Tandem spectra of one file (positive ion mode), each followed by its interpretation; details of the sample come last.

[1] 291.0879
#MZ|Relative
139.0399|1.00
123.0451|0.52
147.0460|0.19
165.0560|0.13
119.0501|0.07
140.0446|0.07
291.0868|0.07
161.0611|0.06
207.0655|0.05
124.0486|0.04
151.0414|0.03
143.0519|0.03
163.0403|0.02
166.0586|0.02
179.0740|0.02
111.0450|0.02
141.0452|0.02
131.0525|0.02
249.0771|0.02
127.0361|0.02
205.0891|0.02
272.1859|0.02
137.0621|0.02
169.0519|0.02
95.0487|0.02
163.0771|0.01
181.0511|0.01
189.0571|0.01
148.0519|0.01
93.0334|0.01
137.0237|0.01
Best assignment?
Level 2: epicatechin | C15H14O6 | [M+H]+ | Oc1cc(O)c2c(c1)OC(c1ccc(O)c(O)c1)C(O)C2 The isomer 3`,4,4`,5,7-Pentahydroxyflavan (Oc1cc(O)c2c(c1)OC(c1ccc(O)c(O)c1)CC2O) fits about as well. Eluted at 162 s.
Assigned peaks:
93.0334 = C6H5O+
111.0450 = C6H7O2+
119.0501 = C8H7O+
123.0451 = C7H7O2+
137.0237 = C7H5O3+
139.0399 = C7H7O3+
161.0611 = C10H9O2+
163.0403 = C9H7O3+
165.0560 = C9H9O3+
181.0511 = C9H9O4+
207.0655 = C11H11O4+ loss of C4H4O2
249.0771 = C13H13O5+ loss of C2H2O
291.0868 = precursor

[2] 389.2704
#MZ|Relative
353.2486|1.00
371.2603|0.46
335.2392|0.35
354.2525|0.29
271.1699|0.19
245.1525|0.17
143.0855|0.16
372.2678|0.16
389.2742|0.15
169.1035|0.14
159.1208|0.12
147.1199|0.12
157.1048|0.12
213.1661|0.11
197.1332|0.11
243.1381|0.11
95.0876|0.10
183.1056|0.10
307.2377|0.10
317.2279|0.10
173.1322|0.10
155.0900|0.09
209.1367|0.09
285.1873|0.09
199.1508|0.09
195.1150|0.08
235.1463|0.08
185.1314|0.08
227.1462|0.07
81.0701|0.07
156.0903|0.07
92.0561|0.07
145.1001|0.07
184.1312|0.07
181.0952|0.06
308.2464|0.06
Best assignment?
The ion is C24H37O4+. Likely class: Steroids and steroid derivatives. Eluted at 223 s.
Assigned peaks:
81.0701 = C6H9+
143.0855 = C11H11+
197.1332 = C15H17+
213.1661 = C16H21+
243.1381 = C16H19O2+
271.1699 = C18H23O2+
285.1873 = C19H25O2+
317.2279 = C24H29+ loss of H8O4
335.2392 = C24H31O+ loss of 3 H2O
353.2486 = C24H33O2+ loss of 2 H2O
371.2603 = C24H35O3+ loss of H2O
372.2678 = C24H36O3+•
389.2742 = precursor

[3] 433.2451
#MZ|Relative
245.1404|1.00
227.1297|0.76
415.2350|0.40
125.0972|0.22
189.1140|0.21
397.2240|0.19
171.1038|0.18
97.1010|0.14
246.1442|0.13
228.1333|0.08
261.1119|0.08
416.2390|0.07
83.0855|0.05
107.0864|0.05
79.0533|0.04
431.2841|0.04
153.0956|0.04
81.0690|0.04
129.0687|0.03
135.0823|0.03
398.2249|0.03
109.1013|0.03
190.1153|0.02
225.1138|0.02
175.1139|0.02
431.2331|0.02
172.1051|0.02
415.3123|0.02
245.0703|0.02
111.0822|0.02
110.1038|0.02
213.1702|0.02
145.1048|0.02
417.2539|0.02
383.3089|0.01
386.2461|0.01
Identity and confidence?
Best ion formula, uncertain: C21H37O9+. Eluted at 218 s.
Assigned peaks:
83.0855 = C6H11+
97.1010 = C7H13+
107.0864 = C8H11+
125.0972 = C8H13O+
189.1140 = C9H17O4+
227.1297 = C12H19O4+
245.1404 = C12H21O5+
397.2240 = C21H33O7+ loss of 2 H2O
415.2350 = C21H35O8+ loss of H2O

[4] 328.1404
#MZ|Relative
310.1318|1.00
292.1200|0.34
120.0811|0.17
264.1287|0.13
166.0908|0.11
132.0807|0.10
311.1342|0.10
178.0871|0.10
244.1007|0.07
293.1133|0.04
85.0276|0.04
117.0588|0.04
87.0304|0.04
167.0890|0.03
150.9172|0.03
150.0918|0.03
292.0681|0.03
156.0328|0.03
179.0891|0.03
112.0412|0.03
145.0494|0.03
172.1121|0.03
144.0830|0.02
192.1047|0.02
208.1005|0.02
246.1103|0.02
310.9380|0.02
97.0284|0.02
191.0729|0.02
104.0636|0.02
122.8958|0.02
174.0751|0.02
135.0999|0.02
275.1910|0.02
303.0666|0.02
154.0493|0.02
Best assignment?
Likely formula C15H21NO7 ([M+H]+, ion C15H22NO7+). Likely class: Carboxylic acids and derivatives. Eluted at 80 s.
Assigned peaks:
120.0811 = C8H10N+
132.0807 = C9H10N+
178.0871 = C10H12NO2+
292.1200 = C15H18NO5+ loss of 2 H2O
310.1318 = C15H20NO6+ loss of H2O

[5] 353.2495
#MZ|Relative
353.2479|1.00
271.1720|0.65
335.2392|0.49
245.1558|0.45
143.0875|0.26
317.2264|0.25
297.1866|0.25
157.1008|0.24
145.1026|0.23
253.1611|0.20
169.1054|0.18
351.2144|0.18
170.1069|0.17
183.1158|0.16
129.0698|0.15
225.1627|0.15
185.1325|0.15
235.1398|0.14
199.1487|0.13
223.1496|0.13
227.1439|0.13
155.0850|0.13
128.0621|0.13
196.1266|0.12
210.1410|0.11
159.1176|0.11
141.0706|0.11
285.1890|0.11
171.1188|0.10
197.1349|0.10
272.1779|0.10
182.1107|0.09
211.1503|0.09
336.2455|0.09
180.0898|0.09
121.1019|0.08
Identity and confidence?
The ion is C24H33O2+. Likely class: Steroids and steroid derivatives. May be an in-source fragment. Eluted at 221 s.
Assigned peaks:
121.1019 = C9H13+
128.0621 = C10H8+•
129.0698 = C10H9+
141.0706 = C11H9+
145.1026 = C11H13+
159.1176 = C12H15+
171.1188 = C13H15+
182.1107 = C14H14+•
196.1266 = C15H16+•
199.1487 = C15H19+
210.1410 = C16H18+•
211.1503 = C16H19+
223.1496 = C17H19+
227.1439 = C16H19O+
245.1558 = C16H21O2+
253.1611 = C18H21O+
271.1720 = C18H23O2+ loss of C6H10
297.1866 = C20H25O2+ loss of C4H8
317.2264 = C24H29+ loss of 2 H2O
335.2392 = C24H31O+ loss of H2O
353.2479 = precursor

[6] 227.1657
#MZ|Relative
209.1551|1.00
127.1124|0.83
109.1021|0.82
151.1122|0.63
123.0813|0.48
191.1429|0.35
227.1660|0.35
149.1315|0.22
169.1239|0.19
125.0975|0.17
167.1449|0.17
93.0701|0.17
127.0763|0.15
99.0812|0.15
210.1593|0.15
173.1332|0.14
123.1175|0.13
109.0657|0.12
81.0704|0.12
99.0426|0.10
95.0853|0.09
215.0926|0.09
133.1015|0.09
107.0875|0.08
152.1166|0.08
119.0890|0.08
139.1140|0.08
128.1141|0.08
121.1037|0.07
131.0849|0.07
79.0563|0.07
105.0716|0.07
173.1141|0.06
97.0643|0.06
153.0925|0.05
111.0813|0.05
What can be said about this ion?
Likely formula C13H22O3 ([M+H]+, ion C13H23O3+). Eluted at 180 s.
Assigned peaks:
81.0704 = C6H9+
93.0701 = C7H9+
95.0853 = C7H11+
99.0812 = C6H11O+
109.0657 = C7H9O+
109.1021 = C8H13+
111.0813 = C7H11O+
123.0813 = C8H11O+
123.1175 = C9H15+
125.0975 = C8H13O+
127.0763 = C7H11O2+
127.1124 = C8H15O+
133.1015 = C10H13+ loss of C3H10O3
151.1122 = C10H15O+ loss of C3H8O2
153.0925 = C9H13O2+ loss of C4H10O
167.1449 = C11H19O+ loss of C2H4O2
169.1239 = C10H17O2+ loss of C3H6O
173.1332 = C13H17+ loss of 3 H2O
209.1551 = C13H21O2+ loss of H2O
227.1660 = precursor
Candidates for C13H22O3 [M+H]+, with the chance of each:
6,6-dimethyl-2,5,10-undecanetrione, CC(=O)CCCC(C)(C)C(=O)CCC(C)=O 0.19
other 0.81

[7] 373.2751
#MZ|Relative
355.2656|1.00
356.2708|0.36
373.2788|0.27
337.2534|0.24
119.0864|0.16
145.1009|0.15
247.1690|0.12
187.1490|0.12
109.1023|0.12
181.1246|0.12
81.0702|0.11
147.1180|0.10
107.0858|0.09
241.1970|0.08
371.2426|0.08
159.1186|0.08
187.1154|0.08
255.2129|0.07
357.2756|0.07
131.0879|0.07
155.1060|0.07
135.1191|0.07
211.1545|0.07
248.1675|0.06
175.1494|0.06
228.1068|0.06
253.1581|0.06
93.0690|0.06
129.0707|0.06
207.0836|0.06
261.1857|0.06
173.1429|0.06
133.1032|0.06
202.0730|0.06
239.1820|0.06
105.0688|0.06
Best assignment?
The ion is C24H37O3+. Likely class: Steroids and steroid derivatives. Eluted at 228 s.
Assigned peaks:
81.0702 = C6H9+
107.0858 = C8H11+
109.1023 = C8H13+
119.0864 = C9H11+
129.0707 = C10H9+
147.1180 = C11H15+
159.1186 = C12H15+
175.1494 = C13H19+
187.1490 = C14H19+
239.1820 = C18H23+
241.1970 = C18H25+
255.2129 = C19H27+
261.1857 = C17H25O2+
337.2534 = C24H33O+ loss of 2 H2O
355.2656 = C24H35O2+ loss of H2O
373.2788 = precursor
Candidates, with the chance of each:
3a,7k-chenodeoxy-cholic-acid, CC(CCC(=O)O)C1CCC2C3C(=O)CC4CC(O)CCC4(C)C3CCC12C as [M+H-H2O]+ 0.07
Cygnocholic acid, CC(CCC(=O)O)C1CC(O)C2C3C(O)CC4CC(O)CCC4(C)C3CCC12C as [M+H-2H2O]+ 0.04
other 0.89

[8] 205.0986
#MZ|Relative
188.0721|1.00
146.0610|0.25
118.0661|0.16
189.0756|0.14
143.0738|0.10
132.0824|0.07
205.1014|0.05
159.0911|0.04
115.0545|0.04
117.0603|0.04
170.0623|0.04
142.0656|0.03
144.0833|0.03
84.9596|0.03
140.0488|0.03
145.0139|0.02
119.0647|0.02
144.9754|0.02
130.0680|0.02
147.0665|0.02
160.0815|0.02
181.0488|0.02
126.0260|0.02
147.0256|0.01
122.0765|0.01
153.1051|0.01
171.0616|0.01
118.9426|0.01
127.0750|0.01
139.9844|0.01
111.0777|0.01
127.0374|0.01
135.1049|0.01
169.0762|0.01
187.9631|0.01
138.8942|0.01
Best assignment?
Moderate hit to Tryptophan, NC(Cc1c[nH]c2ccccc12)C(=O)O; C11H12N2O2 as [M+H]+. The formula is firmer than the structure. Ambiguous: O=C(O)CNCc1c[nH]c2ccccc12 fits too. Eluted at 151 s.
Assigned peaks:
115.0545 = C9H7+ loss of C2H6N2O2
118.0661 = C8H8N+ loss of C3H5NO2
132.0824 = C9H10N+ loss of C2H3NO2
142.0656 = C10H8N+ loss of CH5NO2
146.0610 = C9H8NO+ loss of C2H5NO
188.0721 = C11H10NO2+ loss of NH3

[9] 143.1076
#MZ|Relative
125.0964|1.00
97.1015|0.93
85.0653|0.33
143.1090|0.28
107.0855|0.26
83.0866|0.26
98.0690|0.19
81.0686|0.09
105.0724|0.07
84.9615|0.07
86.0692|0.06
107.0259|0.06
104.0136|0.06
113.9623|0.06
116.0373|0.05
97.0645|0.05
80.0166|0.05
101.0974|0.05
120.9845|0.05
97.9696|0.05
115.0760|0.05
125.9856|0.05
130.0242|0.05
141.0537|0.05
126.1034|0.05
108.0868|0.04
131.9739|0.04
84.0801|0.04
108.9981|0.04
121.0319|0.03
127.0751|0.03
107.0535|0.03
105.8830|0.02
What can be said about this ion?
Likely formula C8H14O2 ([M+H]+, ion C8H15O2+). Eluted at 175 s.
Assigned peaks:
83.0866 = C6H11+ loss of C2H4O2
85.0653 = C5H9O+ loss of C3H6O
97.0645 = C6H9O+ loss of C2H6O
97.1015 = C7H13+ loss of CH2O2
101.0974 = C6H13O+ loss of C2H2O
107.0855 = C8H11+ loss of 2 H2O
115.0760 = C6H11O2+ loss of C2H4
125.0964 = C8H13O+ loss of H2O
143.1090 = precursor
Candidates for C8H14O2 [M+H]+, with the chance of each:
gamma-Octanolactone, CCCCC1CCC(=O)O1 0.09
3,6-Octanedione, CCC(=O)CCC(=O)CC 0.04
6-methylheptane-2,5-dione, CC(=O)CCC(=O)C(C)C 0.04
3-methylheptane-2,6-dione, CC(=O)CCC(C)C(C)=O 0.03
2,5-Octanedione, CCCC(=O)CCC(C)=O 0.03
other 0.77

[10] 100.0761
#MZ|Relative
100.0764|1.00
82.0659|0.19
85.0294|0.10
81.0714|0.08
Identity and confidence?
The ion is C5H10NO+. Eluted at 97 s.
Assigned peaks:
82.0659 = C5H8N+ loss of H2O
100.0764 = precursor

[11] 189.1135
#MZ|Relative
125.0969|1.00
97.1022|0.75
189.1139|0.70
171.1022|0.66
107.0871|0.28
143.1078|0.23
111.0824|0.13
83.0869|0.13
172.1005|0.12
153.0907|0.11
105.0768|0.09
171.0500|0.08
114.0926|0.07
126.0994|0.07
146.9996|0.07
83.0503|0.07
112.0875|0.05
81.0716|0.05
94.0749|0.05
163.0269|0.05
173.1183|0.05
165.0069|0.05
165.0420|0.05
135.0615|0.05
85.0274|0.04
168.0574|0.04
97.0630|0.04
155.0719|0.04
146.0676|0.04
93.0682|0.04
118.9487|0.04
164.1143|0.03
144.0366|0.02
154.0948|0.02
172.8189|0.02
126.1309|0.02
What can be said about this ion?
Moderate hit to Azelaic acid, O=C(O)CCCCCCCC(=O)O; C9H16O4 as [M+H]+. The formula is firmer than the structure. Lipid shorthand: FA 9:1;O2. Class: Fatty Acyls. Eluted at 183 s.
Assigned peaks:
83.0503 = C5H7O+
83.0869 = C6H11+
97.1022 = C7H13+ loss of C2H4O4
107.0871 = C8H11+ loss of CH6O4
125.0969 = C8H13O+ loss of CH2O2 + H2O
143.1078 = C8H15O2+ loss of CH2O2
171.1022 = C9H15O3+ loss of H2O
189.1139 = precursor

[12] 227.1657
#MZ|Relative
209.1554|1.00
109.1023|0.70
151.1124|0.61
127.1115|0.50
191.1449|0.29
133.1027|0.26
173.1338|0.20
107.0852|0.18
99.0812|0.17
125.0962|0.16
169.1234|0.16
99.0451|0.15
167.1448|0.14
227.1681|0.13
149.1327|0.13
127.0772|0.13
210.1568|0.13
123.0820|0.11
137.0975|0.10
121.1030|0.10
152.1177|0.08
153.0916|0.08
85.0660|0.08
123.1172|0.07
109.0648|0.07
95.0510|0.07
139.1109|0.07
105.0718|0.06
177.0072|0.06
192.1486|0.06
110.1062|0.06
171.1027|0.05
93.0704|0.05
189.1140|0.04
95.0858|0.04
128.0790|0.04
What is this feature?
Likely formula C13H22O3 ([M+H]+, ion C13H23O3+). Eluted at 178 s.
Assigned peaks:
85.0660 = C5H9O+
93.0704 = C7H9+
95.0858 = C7H11+
99.0451 = C5H7O2+
99.0812 = C6H11O+
107.0852 = C8H11+
109.0648 = C7H9O+
109.1023 = C8H13+
123.0820 = C8H11O+
123.1172 = C9H15+
125.0962 = C8H13O+
127.1115 = C8H15O+
133.1027 = C10H13+ loss of C3H10O3
137.0975 = C9H13O+ loss of C4H10O2
149.1327 = C11H17+ loss of C2H6O3
151.1124 = C10H15O+ loss of C3H8O2
153.0916 = C9H13O2+ loss of C4H10O
167.1448 = C11H19O+ loss of C2H4O2
169.1234 = C10H17O2+ loss of C3H6O
171.1027 = C9H15O3+ loss of C4H8
173.1338 = C13H17+ loss of 3 H2O
191.1449 = C13H19O+ loss of 2 H2O
209.1554 = C13H21O2+ loss of H2O
227.1681 = precursor
Candidates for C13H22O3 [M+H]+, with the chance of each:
6,6-dimethyl-2,5,10-undecanetrione, CC(=O)CCCC(C)(C)C(=O)CCC(C)=O 0.19
other 0.81

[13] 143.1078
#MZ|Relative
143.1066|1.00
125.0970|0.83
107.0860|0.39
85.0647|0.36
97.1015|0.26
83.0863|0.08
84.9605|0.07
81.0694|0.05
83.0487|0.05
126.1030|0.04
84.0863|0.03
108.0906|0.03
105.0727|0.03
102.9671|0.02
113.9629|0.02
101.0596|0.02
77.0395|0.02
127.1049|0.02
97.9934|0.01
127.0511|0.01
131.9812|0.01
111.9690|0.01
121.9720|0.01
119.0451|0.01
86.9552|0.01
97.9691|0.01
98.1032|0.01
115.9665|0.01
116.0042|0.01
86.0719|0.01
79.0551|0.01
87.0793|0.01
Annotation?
The ion is C8H15O2+. May be an in-source fragment. Eluted at 159 s.
Assigned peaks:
81.0694 = C6H9+ loss of C2H6O2
83.0487 = C5H7O+ loss of C3H8O
83.0863 = C6H11+ loss of C2H4O2
85.0647 = C5H9O+ loss of C3H6O
97.1015 = C7H13+ loss of CH2O2
107.0860 = C8H11+ loss of 2 H2O
125.0970 = C8H13O+ loss of H2O
143.1066 = precursor

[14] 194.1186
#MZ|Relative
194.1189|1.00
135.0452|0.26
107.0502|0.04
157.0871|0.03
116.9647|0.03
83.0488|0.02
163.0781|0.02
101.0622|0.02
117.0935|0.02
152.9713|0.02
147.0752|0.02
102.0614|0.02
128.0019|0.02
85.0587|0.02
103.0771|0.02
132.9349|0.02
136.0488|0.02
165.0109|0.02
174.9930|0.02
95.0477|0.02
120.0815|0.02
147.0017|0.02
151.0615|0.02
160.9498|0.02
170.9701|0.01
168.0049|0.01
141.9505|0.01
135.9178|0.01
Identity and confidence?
The ion is C11H16NO2+. Eluted at 150 s.
Assigned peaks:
83.0488 = C5H7O+
107.0502 = C7H7O+ loss of C4H9NO
120.0815 = C8H10N+ loss of C3H6O2
135.0452 = C8H7O2+ loss of C3H9N
194.1189 = precursor

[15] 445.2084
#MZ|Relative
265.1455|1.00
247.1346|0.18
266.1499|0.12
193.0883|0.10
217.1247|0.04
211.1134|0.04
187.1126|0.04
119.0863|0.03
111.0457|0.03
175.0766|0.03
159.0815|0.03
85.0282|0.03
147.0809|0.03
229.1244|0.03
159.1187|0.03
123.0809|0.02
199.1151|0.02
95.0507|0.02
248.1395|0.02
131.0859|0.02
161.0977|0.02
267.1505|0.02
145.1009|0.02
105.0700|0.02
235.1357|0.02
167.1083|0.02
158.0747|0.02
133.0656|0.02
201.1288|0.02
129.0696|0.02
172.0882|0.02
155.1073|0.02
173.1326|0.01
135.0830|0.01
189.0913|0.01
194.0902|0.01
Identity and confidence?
[M+H]+ of C21H32O10; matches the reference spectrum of CC(C=CC1(O)C2(C)COC1(C)CC(OC1OC(CO)C(O)C(O)C1O)C2)=CC(=O)O. Isomers are not excluded. Class: Prenol lipids. Eluted at 168 s.
Assigned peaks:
85.0282 = C4H5O2+
95.0507 = C6H7O+
105.0700 = C8H9+
119.0863 = C9H11+
123.0809 = C8H11O+
129.0696 = C10H9+
131.0859 = C10H11+
133.0656 = C9H9O+
147.0809 = C10H11O+
159.0815 = C11H11O+
159.1187 = C12H15+
161.0977 = C11H13O+
173.1326 = C13H17+
175.0766 = C11H11O2+
187.1126 = C13H15O+
189.0913 = C12H13O2+
201.1288 = C14H17O+
211.1134 = C15H15O+
217.1247 = C14H17O2+
229.1244 = C15H17O2+
247.1346 = C15H19O3+
265.1455 = C15H21O4+

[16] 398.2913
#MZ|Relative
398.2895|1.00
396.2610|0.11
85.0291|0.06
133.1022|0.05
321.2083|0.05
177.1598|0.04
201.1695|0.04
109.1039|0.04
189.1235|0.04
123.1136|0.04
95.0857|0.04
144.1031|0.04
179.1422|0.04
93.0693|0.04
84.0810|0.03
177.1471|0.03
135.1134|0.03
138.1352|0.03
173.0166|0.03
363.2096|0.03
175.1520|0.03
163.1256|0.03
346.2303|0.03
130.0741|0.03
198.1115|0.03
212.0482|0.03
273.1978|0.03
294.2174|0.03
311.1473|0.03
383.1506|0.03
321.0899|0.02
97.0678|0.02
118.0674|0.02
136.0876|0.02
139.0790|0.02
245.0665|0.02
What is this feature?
acylcarnitine; CAR 15:2;O; C22H39NO5; [M+H]+. Eluted at 199 s.
Assigned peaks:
84.0810 = C5H10N+
85.0291 = C4H5O2+
95.0857 = C7H11+
133.1022 = C10H13+
144.1031 = C7H14NO2+
321.2083 = C19H29O4+ loss of C3H11NO
398.2895 = precursor

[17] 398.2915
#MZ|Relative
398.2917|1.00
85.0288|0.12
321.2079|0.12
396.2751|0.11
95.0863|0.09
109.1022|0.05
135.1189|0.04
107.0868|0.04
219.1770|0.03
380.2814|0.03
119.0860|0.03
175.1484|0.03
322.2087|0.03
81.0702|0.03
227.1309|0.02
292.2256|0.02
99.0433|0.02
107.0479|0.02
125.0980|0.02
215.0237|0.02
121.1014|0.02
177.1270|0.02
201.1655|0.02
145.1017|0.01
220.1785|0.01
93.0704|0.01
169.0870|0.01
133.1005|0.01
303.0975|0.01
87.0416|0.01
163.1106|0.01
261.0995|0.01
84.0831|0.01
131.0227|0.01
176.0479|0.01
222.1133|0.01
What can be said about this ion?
Likely formula C22H39NO5 ([M+H]+, ion C22H40NO5+). Eluted at 197 s.
Assigned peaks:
81.0702 = C6H9+
85.0288 = C4H5O2+
93.0704 = C7H9+
95.0863 = C7H11+
107.0868 = C8H11+
109.1022 = C8H13+
119.0860 = C9H11+
121.1014 = C9H13+
145.1017 = C11H13+
169.0870 = C9H13O3+
175.1484 = C13H19+
201.1655 = C15H21+
321.2079 = C19H29O4+ loss of C3H11NO
380.2814 = C22H38NO4+ loss of H2O
398.2917 = precursor

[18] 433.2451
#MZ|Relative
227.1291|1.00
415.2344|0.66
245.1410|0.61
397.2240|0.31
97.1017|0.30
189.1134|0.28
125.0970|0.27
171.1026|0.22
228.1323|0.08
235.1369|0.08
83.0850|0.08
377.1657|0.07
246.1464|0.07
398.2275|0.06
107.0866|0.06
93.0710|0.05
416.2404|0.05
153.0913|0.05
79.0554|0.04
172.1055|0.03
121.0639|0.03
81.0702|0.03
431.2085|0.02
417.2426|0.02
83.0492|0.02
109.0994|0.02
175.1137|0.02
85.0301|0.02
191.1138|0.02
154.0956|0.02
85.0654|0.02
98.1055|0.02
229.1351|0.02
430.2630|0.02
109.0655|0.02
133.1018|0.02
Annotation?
Best ion formula, uncertain: C21H37O9+. Eluted at 221 s.
Assigned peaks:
93.0710 = C7H9+
97.1017 = C7H13+
107.0866 = C8H11+
125.0970 = C8H13O+
153.0913 = C9H13O2+
171.1026 = C9H15O3+
189.1134 = C9H17O4+
227.1291 = C12H19O4+
245.1410 = C12H21O5+
397.2240 = C21H33O7+ loss of 2 H2O
415.2344 = C21H35O8+ loss of H2O

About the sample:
Sample origin: Homo sapiens
Instrument: maXis
Clinical group: rotavirus vaccine responder
Extract: 90% ethanol
Material: stool
Cesarean delivery: No
Treatment: antibiotic use: <1 month
Project: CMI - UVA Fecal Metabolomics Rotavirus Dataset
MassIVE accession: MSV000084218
